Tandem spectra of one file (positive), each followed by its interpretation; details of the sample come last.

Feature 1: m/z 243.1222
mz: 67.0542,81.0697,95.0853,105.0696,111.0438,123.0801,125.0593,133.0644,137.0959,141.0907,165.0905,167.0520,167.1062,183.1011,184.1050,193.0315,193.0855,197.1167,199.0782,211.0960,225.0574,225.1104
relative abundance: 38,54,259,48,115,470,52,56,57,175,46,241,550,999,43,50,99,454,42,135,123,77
label: -,C6H9+,C7H11+,C8H9+,C6H7O2+,C8H11O+,C7H9O2+,C9H9O+,C9H13O+,C8H13O2+,C10H13O2+,-,C10H15O2+,C10H15O3+,-,-,C11H13O3+,C11H17O3+,-,C11H15O4+,-,-
What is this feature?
Likely formula C12H18O5 ([M+H]+, ion C12H19O5+). Confidence 0.93. Elutes at 4.7 min.
Structure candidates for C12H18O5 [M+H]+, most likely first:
  dimethyl 2-(cyclohepten-1-yl)-2-hydroxypropanedioate, COC(=O)C(O)(C(=O)OC)C1=CCCCCC1: 4%
  methyl 2-hexyl-4-hydroxy-5-oxo-2H-furan-3-carboxylate, CCCCCCC1OC(=O)C(O)=C1C(=O)OC: 4%
  COC(=O)C1(C)CCC(=O)C1(C)CCC(=O)O: 3%
  not listed: 89%

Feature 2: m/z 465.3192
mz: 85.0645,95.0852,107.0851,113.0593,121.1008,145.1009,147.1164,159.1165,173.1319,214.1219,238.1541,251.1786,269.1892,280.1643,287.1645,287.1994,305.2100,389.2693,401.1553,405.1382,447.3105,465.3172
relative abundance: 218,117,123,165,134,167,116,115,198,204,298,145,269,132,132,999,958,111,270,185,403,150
label: C5H9O+,C7H11+,C8H11+,C6H9O2+,C9H13+,C11H13+,C11H15+,C12H15+,C13H17+,-,-,C19H23+,-,-,-,C19H27O2+,C19H29O3+,-,-,-,C27H43O5+,C27H45O6+ precursor
What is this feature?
Likely formula C27H44O6 ([M+H]+, ion C27H45O6+). Class: Steroids and steroid derivatives. Confidence 0.96. Elutes at 4.7 min.

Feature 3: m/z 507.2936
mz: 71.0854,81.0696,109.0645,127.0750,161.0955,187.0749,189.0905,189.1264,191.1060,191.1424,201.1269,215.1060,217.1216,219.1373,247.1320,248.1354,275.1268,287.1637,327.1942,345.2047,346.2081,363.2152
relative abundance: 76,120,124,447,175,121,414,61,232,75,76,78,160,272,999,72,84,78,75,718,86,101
label: C5H11+,C6H9+,C7H9O+,C7H11O2+,C11H13O+,C12H11O2+,C12H13O2+,C13H17O+,C12H15O2+,C13H19O+,C14H17O+,C14H15O2+,C14H17O2+,C14H19O2+,C15H19O3+,-,C16H19O4+,C18H23O3+,C21H27O3+,C21H29O4+,-,C21H31O5+
What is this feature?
Composition C28H43O8+; not identified further. Confidence 0.94. Elutes at 4.7 min.

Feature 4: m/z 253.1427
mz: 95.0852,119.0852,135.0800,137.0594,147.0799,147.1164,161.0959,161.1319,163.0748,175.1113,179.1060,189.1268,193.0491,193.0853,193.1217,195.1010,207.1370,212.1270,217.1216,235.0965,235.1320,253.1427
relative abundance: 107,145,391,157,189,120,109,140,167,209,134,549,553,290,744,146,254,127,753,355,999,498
label: C7H11+,C9H11+,C9H11O+,C8H9O2+,C10H11O+,C11H15+,C11H13O+,C12H17+,C10H11O2+,C12H15O+,C11H15O2+,C13H17O+,-,C11H13O3+,C12H17O2+,C11H15O3+,C13H19O2+,-,C14H17O2+,-,C14H19O3+,C14H21O4+ precursor
What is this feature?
Likely formula C14H20O4 ([M+H]+, ion C14H21O4+). Confidence 0.91. Elutes at 4.7 min.

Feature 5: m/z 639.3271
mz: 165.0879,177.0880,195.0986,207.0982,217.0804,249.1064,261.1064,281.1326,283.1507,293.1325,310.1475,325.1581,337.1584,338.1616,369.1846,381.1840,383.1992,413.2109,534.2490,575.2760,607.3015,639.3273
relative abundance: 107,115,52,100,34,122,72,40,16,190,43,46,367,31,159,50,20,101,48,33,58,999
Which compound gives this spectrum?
No confident match or formula. Elutes at 4.7 min.

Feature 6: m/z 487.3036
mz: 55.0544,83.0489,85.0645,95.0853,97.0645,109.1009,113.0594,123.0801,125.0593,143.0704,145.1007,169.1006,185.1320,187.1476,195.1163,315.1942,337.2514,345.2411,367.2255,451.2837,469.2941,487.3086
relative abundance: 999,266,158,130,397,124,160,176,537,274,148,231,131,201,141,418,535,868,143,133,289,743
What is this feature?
No confident match or formula. Elutes at 4.7 min.

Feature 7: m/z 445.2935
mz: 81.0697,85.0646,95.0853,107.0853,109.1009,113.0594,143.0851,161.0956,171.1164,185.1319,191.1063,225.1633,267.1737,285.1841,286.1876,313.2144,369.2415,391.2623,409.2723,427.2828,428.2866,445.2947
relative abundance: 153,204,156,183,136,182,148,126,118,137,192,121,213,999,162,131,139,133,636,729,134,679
label: C6H9+,C5H9O+,C7H11+,C8H11+,C8H13+,C6H9O2+,C11H11+,C11H13O+,C13H15+,C14H17+,C12H15O2+,C17H21+,C19H23O+,C19H25O2+,-,C21H29O2+,C24H33O3+,C27H35O2+,C27H37O3+,C27H39O4+,-,C27H41O5+ precursor
Best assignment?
Composition C27H41O5+; not identified further. Class: Steroids and steroid derivatives. Confidence 1.00. Elutes at 4.8 min.

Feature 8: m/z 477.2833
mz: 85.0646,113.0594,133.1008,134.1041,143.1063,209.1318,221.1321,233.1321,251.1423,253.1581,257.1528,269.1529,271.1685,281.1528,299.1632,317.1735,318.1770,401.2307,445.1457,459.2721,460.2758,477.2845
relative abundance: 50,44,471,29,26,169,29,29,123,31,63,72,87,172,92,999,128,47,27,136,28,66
label: C5H9O+,C6H9O2+,C10H13+,-,-,C16H17+,-,-,C18H19O+,-,C17H21O2+,C18H21O2+,C18H23O2+,-,C19H23O3+,C19H25O4+,-,C24H33O5+,-,C27H39O6+,-,C27H41O7+ precursor
Annotation?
Likely formula C27H40O7 ([M+H]+, ion C27H41O7+). Confidence 0.92. Elutes at 4.8 min.

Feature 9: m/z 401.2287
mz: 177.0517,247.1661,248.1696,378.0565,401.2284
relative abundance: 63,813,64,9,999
label: C8H10NaO3+,C14H24NaO2+,-,-,C22H34NaO5+ precursor
What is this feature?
Likely formula C22H34O5 ([M+Na]+, ion C22H34NaO5+). Class: Prenol lipids. Confidence 1.00. Elutes at 4.8 min.
Structure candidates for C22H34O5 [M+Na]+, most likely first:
  Tricycloalternarene 7b, COC1CCC2=C(CC3C(C(C)CCC(O)C(C)(C)O)=CCC3(C)O2)C1=O: 9%
  Tricycloalternarene 7a, COC1CCC(=O)C2=C1OC1(C)CC=C(C(C)CCC(O)C(C)(C)O)C1C2: 7%
  not listed: 84%

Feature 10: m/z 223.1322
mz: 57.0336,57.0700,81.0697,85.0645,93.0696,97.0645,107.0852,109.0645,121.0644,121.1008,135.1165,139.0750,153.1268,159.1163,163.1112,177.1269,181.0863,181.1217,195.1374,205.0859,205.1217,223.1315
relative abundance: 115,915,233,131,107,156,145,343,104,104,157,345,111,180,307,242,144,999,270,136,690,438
label: C3H5O+,C4H9+,C6H9+,C5H9O+,C7H9+,C6H9O+,C8H11+,C7H9O+,C8H9O+,C9H13+,C10H15+,C8H11O2+,C10H17O+,C12H15+,C11H15O+,C12H17O+,C10H13O3+,C11H17O2+,C12H19O2+,-,C13H17O2+,C13H19O3+ precursor
Best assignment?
Composition C13H19O3+; not identified further. Confidence 1.00. Elutes at 4.8 min.

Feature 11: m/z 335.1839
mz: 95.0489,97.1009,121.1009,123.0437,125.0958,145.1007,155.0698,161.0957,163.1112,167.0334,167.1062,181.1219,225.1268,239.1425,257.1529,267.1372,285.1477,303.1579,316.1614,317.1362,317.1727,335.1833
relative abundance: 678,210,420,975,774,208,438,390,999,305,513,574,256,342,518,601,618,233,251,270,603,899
label: C6H7O+,C7H13+,C9H13+,C7H7O2+,C8H13O+,C11H13+,C8H11O3+,C11H13O+,C11H15O+,C8H7O4+,C10H15O2+,C11H17O2+,C16H17O+,C17H19O+,C17H21O2+,C18H19O2+,C18H21O3+,C18H23O4+,-,-,C19H25O4+,C19H27O5+ precursor
Best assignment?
Composition C19H27O5+; not identified further. Confidence 1.00. Elutes at 4.8 min.

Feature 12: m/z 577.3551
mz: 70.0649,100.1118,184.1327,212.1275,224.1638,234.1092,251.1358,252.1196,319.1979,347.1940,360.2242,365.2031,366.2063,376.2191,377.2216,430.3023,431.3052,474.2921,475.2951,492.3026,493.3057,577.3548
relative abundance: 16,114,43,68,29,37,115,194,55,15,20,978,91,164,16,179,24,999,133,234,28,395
label: -,C6H14N+,C10H18NO2+,C11H18NO3+,-,-,C11H20N2NaO3+,C11H19NNaO4+,-,-,-,-,-,C18H31N3NaO4+,-,C23H41N3NaO3+,-,C24H41N3NaO5+,-,C24H43N3NaO6+,-,C28H50N4NaO7+ precursor
What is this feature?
Likely formula C28H50N4O7 ([M+Na]+, ion C28H50N4NaO7+). Confidence 0.94. Elutes at 4.8 min.

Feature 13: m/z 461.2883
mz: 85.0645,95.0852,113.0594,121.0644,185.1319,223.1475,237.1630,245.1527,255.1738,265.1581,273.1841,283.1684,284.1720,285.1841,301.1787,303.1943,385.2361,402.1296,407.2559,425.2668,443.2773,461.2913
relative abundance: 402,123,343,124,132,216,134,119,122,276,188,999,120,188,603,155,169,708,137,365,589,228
label: C5H9O+,C7H11+,C6H9O2+,C8H9O+,C14H17+,C17H19+,C18H21+,C16H21O2+,C18H23O+,-,C18H25O2+,C19H23O2+,-,C19H25O2+,C19H25O3+,C19H27O3+,C24H33O4+,-,C27H35O3+,C27H37O4+,C27H39O5+,C27H41O6+ precursor
Which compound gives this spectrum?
Composition C27H41O6+; not identified further. Confidence 1.00. Elutes at 4.8 min.

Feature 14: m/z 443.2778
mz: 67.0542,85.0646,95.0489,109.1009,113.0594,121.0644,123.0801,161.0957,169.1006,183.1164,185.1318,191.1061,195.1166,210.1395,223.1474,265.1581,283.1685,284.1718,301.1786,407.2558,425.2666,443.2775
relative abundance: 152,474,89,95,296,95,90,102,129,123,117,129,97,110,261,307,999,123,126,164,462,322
label: C5H7+,C5H9O+,C6H7O+,C8H13+,C6H9O2+,C8H9O+,C8H11O+,C11H13O+,C13H13+,C14H15+,C14H17+,C12H15O2+,C15H15+,C16H18+•,C17H19+,C19H21O+,C19H23O2+,-,C19H25O3+,C27H35O3+,C27H37O4+,C27H39O5+ precursor
What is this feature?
Composition C27H39O5+; not identified further. Class: Steroids and steroid derivatives. Confidence 1.00. Elutes at 4.8 min.

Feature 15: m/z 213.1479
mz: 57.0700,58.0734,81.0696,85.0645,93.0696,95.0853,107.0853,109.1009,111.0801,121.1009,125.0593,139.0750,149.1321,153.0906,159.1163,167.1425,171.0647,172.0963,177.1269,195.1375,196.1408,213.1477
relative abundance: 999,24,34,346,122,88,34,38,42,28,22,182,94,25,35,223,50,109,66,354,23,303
label: C4H9+,-,-,C5H9O+,C7H9+,C7H11+,-,-,C7H11O+,-,-,C8H11O2+,C11H17+,-,-,C11H19O+,-,-,C12H17O+,C12H19O2+,-,C12H21O3+ precursor
What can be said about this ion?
Likely formula C12H20O3 ([M+H]+, ion C12H21O3+). Confidence 0.92. Elutes at 4.8 min.

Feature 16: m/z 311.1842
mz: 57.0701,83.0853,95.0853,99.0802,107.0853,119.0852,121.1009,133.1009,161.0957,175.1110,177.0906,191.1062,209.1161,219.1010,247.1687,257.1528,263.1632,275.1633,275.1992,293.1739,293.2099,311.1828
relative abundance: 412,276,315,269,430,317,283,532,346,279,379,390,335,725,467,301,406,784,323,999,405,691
label: C4H9+,C6H11+,C7H11+,C6H11O+,C8H11+,C9H11+,C9H13+,C10H13+,C11H13O+,C12H15O+,C11H13O2+,C12H15O2+,C12H17O3+,-,C16H23O2+,C17H21O2+,C16H23O3+,C17H23O3+,-,C17H25O4+,-,C17H27O5+ precursor
Identity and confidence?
Composition C17H27O5+; not identified further. Confidence 0.99. Elutes at 4.8 min.

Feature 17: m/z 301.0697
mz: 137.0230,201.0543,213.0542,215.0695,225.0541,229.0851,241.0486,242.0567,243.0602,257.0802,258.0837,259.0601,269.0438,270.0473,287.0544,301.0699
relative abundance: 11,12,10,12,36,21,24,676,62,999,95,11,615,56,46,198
label: -,-,-,-,-,-,-,C14H10O4+•,-,C15H13O4+,-,-,C15H9O5+,-,C15H11O6+,C16H13O6+ precursor
Identity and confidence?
Composition C16H13O6+; not identified further. Confidence 1.00. Elutes at 4.9 min.

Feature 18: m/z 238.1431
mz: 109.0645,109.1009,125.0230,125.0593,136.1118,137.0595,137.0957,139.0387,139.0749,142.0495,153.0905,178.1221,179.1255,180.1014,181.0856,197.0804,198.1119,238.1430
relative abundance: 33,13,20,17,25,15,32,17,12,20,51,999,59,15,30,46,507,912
label: -,-,-,-,-,-,-,-,-,-,C9H13O2+,C11H16NO+,-,-,-,-,C10H16NO3+,C13H20NO3+ precursor
What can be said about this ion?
Composition C13H20NO3+; not identified further. Confidence 1.00. Elutes at 4.9 min.

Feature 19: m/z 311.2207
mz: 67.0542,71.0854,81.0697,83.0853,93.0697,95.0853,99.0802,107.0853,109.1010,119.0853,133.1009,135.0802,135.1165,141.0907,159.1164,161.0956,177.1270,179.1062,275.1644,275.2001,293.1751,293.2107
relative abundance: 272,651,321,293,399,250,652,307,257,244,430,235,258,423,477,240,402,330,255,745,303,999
label: C5H7+,C5H11+,C6H9+,C6H11+,C7H9+,C7H11+,C6H11O+,C8H11+,C8H13+,C9H11+,C10H13+,C9H11O+,C10H15+,C8H13O2+,C12H15+,C11H13O+,C12H17O+,C11H15O2+,-,C18H27O2+,-,C18H29O3+
Identity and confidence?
Composition C18H31O4+; not identified further. Confidence 1.00. Elutes at 4.9 min.

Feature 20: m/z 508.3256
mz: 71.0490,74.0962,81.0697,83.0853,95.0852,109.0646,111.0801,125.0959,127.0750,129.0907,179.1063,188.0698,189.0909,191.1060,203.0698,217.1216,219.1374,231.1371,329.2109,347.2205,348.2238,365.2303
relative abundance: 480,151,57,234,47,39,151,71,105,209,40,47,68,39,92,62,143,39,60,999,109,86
label: C4H7O+,-,C6H9+,C6H11+,C7H11+,-,C7H11O+,C8H13O+,C7H11O2+,C7H13O2+,-,C11H10NO2+,C12H13O2+,-,C12H11O3+,C14H17O2+,C14H19O2+,-,C21H29O3+,C21H31O4+,-,C21H33O5+
Identity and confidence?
Best ion formula, uncertain: C28H46NO7+. Confidence 0.88. Elutes at 4.9 min.

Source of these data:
Species: Alternaria
Instrument: Q Exactive
Study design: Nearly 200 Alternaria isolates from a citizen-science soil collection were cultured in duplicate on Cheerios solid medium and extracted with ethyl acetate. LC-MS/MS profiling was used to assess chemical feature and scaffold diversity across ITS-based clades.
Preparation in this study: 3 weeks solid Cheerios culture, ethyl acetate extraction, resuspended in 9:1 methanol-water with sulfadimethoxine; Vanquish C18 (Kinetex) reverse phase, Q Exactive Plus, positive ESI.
This injection: method: C18 reverse phase, positive ESI, Q Exactive; material: fungal culture extract; extract: ethyl acetate; time: 3 weeks
Project: Chemical and Genetic Fungal Diversity
Tags: LCMS, ALTERNARIA
